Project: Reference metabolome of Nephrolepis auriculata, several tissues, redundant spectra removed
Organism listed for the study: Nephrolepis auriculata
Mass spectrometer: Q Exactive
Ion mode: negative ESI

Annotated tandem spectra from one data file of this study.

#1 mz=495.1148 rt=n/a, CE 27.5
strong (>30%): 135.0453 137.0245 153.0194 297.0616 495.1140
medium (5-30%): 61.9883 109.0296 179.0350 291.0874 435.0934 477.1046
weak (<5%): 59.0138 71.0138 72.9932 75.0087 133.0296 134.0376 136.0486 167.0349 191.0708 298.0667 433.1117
Likely formula C22H24O13 ([M-H]-, ion C22H23O13-). Likely class: Tannins. Estimated probability 0.98.
Peak assignments: 495.1140 = C22H23O13- precursor | 477.1046 = C22H21O12- (loss of H2O) | 435.0934 = C20H19O11- (loss of C2H4O2) | 297.0616 = C13H13O8- | 291.0874 = C15H15O6- | 179.0350 = C9H7O4- | 153.0194 = C7H5O4- | 137.0245 = C7H5O3- | 135.0453 = C8H7O2- | 109.0296 = C6H5O2-

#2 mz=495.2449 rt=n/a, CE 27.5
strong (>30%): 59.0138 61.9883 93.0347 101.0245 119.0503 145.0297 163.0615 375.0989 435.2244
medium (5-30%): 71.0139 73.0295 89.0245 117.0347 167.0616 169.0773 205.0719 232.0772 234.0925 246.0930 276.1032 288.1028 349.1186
Ion formula C22H39O12-; adduct and structure open. Estimated probability 0.92.
Peak assignments: 435.2244 = C20H35O10- (loss of C2H4O2) | 205.0719 = C8H13O6- | 163.0615 = C6H11O5- | 145.0297 = C9H5O2- | 119.0503 = C8H7O- | 117.0347 = C8H5O- | 101.0245 = C4H5O3- | 93.0347 = C6H5O- | 89.0245 = C3H5O3- | 73.0295 = C3H5O2- | 71.0139 = C3H3O2- | 59.0138 = C2H3O2-

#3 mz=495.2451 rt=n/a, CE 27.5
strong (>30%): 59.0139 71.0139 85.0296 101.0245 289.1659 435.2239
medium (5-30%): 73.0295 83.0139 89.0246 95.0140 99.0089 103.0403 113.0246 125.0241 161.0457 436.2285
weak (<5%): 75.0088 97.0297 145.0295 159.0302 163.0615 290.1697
Likely formula C20H36O10 ([M+CH3COO]-, ion C22H39O12-). Estimated probability 0.81.
Peak assignments: 435.2239 = C20H35O10- (loss of C2H4O2) | 289.1659 = C14H25O6- | 161.0457 = C6H9O5- | 125.0241 = C6H5O3- | 113.0246 = C5H5O3- | 103.0403 = C4H7O3- | 101.0245 = C4H5O3- | 99.0089 = C4H3O3- | 97.0297 = C5H5O2- | 95.0140 = C5H3O2- | 89.0246 = C3H5O3- | 85.0296 = C4H5O2- | 83.0139 = C4H3O2- | 73.0295 = C3H5O2- | 71.0139 = C3H3O2- | 59.0139 = C2H3O2-
Chance of each structure for C20H36O10 [M+CH3COO]-: C=CC(CCCCC)OC1OC(COC2OC(C)C(O)C(O)C2O)C(O)C(O)C1O, p=24% | none of these, p=76%
